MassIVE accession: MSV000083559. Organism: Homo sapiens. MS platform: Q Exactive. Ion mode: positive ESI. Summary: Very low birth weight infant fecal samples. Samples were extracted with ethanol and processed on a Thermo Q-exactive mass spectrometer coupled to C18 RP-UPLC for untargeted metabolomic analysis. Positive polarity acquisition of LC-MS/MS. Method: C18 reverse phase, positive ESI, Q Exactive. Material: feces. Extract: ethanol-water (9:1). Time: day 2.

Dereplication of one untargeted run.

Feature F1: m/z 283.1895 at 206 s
57.070 16 C4H9+
67.055 16 C5H7+
69.070 12 C5H9+
71.049 16 C4H7O+
71.086 27 C5H11+
79.054 13 C6H7+
81.070 33 C6H9+
83.049 15 C5H7O+
83.086 18 C6H11+
85.065 13 C5H9O+
89.060 31
93.070 21 C7H9+
95.049 12 C6H7O+
95.086 60 C7H11+
99.044 27 C5H7O2+
99.080 27 C6H11O+
107.086 76 C8H11+
109.065 15 C7H9O+
109.101 23 C8H13+
111.081 13 C7H11O+
119.086 12 C9H11+
121.101 22 C9H13+
123.080 18 C8H11O+
125.096 100 C8H13O+
131.086 12 C10H11+
133.086 15
135.080 14 C9H11O+
135.117 16 C10H15+
139.112 12 C9H15O+
143.107 15 C8H15O2+
149.096 22 C10H13O+
151.112 21 C10H15O+
155.107 14 C9H15O2+
247.170 30 C16H23O2+
265.180 39 C16H25O3+
265.216 15
Annotation: Composition C16H27O4+; not identified further. Confidence 0.99.

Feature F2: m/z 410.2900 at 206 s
57.070 12 C4H9+
60.081 20 C3H10N+
67.055 34 C5H7+
69.070 29 C5H9+
71.086 20 C5H11+
81.070 25 C6H9+
83.086 16 C6H11+
85.029 21 C4H5O2+
85.065 10 C5H9O+
89.060 39
91.054 14 C7H7+
93.070 17 C7H9+
95.086 24 C7H11+
97.101 18 C7H13+
99.044 16 C5H7O2+
99.080 15 C6H11O+
105.070 10 C8H9+
107.086 21 C8H11+
109.065 10 C7H9O+
109.101 40 C8H13+
111.080 10 C7H11O+
111.117 21 C8H15+
119.086 27 C9H11+
121.101 15 C9H13+
123.080 10 C8H11O+
123.117 11 C9H15+
125.096 13 C8H13O+
133.086 18
133.101 27 C10H13+
147.117 12 C11H15+
189.164 30 C14H21+
195.123 29 C8H19O5+
205.122 11 C13H17O2+
223.132 12 C13H19O3+
375.311 19
410.295 100 precursor
Annotation: Fragments are those of a acylcarnitine. Mass fits CAR 16:3;O, C23H39NO5, as [M+H]+.

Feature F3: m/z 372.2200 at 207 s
67.055 46 C5H7+
69.070 38 C5H9+
71.086 30 C5H11+
79.054 28 C6H7+
81.070 84 C6H9+
83.086 29 C6H11+
89.060 45
93.070 74 C7H9+
95.086 100 C7H11+
97.065 29 C6H9O+
99.044 36 C5H7O2+
99.081 36 C6H11O+
105.034 27 C7H5O+
107.086 63 C8H11+
109.065 27 C7H9O+
109.101 67 C8H13+
111.080 28 C7H11O+
119.086 29 C9H11+
121.101 50 C9H13+
122.027 46 C3H8NO2S+
123.081 27 C8H11O+
125.060 27 C7H9O2+
125.096 42 C8H13O+
132.011 30 C4H6NO2S+
133.101 36 C10H13+
135.117 35 C10H15+
137.096 28 C9H13O+
147.117 28 C11H15+
149.060 27 C9H9O2+
149.096 34 C10H13O+
155.107 32 C9H15O2+
163.075 57 C10H11O2+
167.107 31 C10H15O2+
191.179 32 C14H23+
312.199 44 C17H30NO2S+
372.221 43 precursor
Annotation: C19H34NO4S+; most likely C19H33NO4S as [M+H]+. No structure assigned. Confidence 0.81.
